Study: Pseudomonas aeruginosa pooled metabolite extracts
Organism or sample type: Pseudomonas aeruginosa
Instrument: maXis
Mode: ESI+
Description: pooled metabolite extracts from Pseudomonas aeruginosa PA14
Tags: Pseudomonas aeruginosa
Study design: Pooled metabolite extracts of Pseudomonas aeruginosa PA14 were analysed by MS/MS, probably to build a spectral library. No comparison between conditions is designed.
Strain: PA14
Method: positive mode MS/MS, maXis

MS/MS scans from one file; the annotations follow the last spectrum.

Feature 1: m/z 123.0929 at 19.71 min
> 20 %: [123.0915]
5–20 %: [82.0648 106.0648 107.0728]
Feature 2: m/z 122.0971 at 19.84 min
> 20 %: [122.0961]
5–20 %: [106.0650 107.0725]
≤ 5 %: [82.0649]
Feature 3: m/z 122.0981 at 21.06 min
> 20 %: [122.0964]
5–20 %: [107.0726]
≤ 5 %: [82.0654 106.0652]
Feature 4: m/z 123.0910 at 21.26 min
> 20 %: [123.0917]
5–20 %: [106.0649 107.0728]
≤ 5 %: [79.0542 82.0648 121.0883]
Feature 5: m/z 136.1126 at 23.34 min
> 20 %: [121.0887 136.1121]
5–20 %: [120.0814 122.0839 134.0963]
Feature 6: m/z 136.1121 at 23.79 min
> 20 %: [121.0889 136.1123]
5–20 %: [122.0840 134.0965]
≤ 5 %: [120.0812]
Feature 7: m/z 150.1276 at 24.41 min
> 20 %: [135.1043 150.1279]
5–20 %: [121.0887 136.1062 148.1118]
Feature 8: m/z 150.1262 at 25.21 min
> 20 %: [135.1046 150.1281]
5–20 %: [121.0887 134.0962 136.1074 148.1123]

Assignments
1 (123.0929): Ion formula C7H11N2+; adduct and structure open. Estimated probability 0.95.
Peak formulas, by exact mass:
- 82.0648 C5H8N+ loss of C2H3N
- 106.0648 C7H8N+ loss of NH3
- 123.0915 C7H11N2+ (precursor)
2 (122.0971): Likely formula C8H11N ([M+H]+, ion C8H12N+). Likely class: Pyridines and derivatives.
Ranked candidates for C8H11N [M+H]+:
- 2,4,6-Trimethylpyridine, Cc1cc(C)nc(C)c1, p=34%
- 2,3,6-trimethylpyridine, Cc1ccc(C)c(C)n1, p=3%
- something else, p=63%
Peak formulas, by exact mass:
- 82.0649 C5H8N+ loss of C3H4
- 106.0650 C7H8N+ loss of CH4
- 122.0961 C8H12N+ (precursor)
3 (122.0981): Likely formula C8H11N ([M+H]+, ion C8H12N+). Likely class: Pyridines and derivatives. Estimated probability 0.91.
Ranked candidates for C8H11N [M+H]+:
- 2,4,6-Trimethylpyridine, Cc1cc(C)nc(C)c1, p=34%
- 2,3,6-trimethylpyridine, Cc1ccc(C)c(C)n1, p=3%
- something else, p=63%
Peak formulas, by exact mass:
- 82.0654 C5H8N+ loss of C3H4
- 106.0652 C7H8N+ loss of CH4
- 122.0964 C8H12N+ (precursor)
4 (123.0910): Ion formula C7H11N2+; adduct and structure open.
Peak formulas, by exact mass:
- 79.0542 C6H7+ loss of CH4N2
- 82.0648 C5H8N+ loss of C2H3N
- 106.0649 C7H8N+ loss of NH3
5 (136.1126): Ion formula C9H14N+; adduct and structure open. Likely class: Pyridines and derivatives. Estimated probability 1.00.
Peak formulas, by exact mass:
- 120.0814 C8H10N+ loss of CH4
- 136.1121 C9H14N+ (precursor)
6 (136.1121): Ion formula C9H14N+; adduct and structure open. Likely class: Pyridines and derivatives. Estimated probability 1.00.
Peak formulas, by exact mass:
- 120.0812 C8H10N+ loss of CH4
- 136.1123 C9H14N+ (precursor)
7 (150.1276): Ion formula C10H16N+; adduct and structure open.
8 (150.1262): Ion formula C10H16N+; adduct and structure open.
Peak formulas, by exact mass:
- 134.0962 C9H12N+ loss of CH4
- 150.1281 C10H16N+ (precursor)
